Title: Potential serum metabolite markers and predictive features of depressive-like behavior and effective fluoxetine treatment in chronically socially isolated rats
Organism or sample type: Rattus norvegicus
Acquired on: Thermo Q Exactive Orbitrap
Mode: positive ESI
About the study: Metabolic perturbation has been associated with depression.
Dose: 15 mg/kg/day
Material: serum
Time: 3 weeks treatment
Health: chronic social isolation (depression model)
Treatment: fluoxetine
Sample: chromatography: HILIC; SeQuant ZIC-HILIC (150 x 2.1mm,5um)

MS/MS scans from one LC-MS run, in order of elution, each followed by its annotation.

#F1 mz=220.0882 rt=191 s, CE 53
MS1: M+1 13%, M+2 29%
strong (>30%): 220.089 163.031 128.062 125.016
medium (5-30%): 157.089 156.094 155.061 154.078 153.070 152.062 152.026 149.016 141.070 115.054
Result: Composition C13H15ClN+; not identified further. Class: Benzene and substituted derivatives. Confidence 0.98.
Peak formulas, by exact mass: 220.089: C13H15ClN+ precursor; 163.031: C10H8Cl+ (loss of C3H7N); 157.089: C11H11N+•; 156.094: C12H12+•; 154.078: C12H10+•; 152.026: C8H7ClN+ (loss of C5H8); 149.016: C9H6Cl+ (loss of C4H9N); 141.070: C11H9+ (loss of C2H6ClN); 128.062: C10H8+•; 125.016: C7H6Cl+ (loss of C6H9N); 115.054: C9H7+

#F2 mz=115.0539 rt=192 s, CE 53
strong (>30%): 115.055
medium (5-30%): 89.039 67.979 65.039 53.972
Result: Composition C9H7+; not identified further. Confidence 0.95.
Peak formulas, by exact mass: 115.055: C9H7+ precursor; 89.039: C7H5+ (loss of C2H2); 65.039: C5H5+ (loss of C4H2)

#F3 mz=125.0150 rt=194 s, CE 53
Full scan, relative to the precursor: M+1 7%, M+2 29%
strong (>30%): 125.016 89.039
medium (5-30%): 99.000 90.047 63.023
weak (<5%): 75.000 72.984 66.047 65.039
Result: Composition C7H6Cl+; not identified further. Confidence 0.99.
Peak formulas, by exact mass: 125.016: C7H6Cl+ precursor; 99.000: C5H4Cl+ (loss of C2H2); 90.047: C7H6+•; 89.039: C7H5+ (loss of HCl); 75.000: C3H4Cl+ (loss of C4H2); 72.984: C3H2Cl+ (loss of C4H4); 65.039: C5H5+ (loss of C2HCl); 63.023: C5H3+ (loss of C2H3Cl)

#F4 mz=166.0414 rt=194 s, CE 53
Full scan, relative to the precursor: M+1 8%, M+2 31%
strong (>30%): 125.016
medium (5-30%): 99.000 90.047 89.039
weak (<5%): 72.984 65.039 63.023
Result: Composition C9H9ClN+; not identified further. Class: Benzene and substituted derivatives. Confidence 0.99.
Peak formulas, by exact mass: 125.016: C7H6Cl+ (loss of C2H3N); 99.000: C5H4Cl+ (loss of C4H5N); 90.047: C7H6+•; 89.039: C7H5+ (loss of C2H4ClN); 63.023: C5H3+

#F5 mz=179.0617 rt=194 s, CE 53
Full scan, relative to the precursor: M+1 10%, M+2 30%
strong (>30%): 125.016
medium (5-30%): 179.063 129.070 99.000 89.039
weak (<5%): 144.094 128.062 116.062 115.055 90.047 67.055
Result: Composition C11H12Cl+; not identified further. Class: Benzene and substituted derivatives. Confidence 0.99.
Peak formulas, by exact mass: 179.063: C11H12Cl+ precursor; 129.070: C10H9+ (loss of CH3Cl); 125.016: C7H6Cl+ (loss of C4H6); 115.055: C9H7+ (loss of C2H5Cl); 99.000: C5H4Cl+ (loss of C6H8); 89.039: C7H5+ (loss of C4H7Cl)
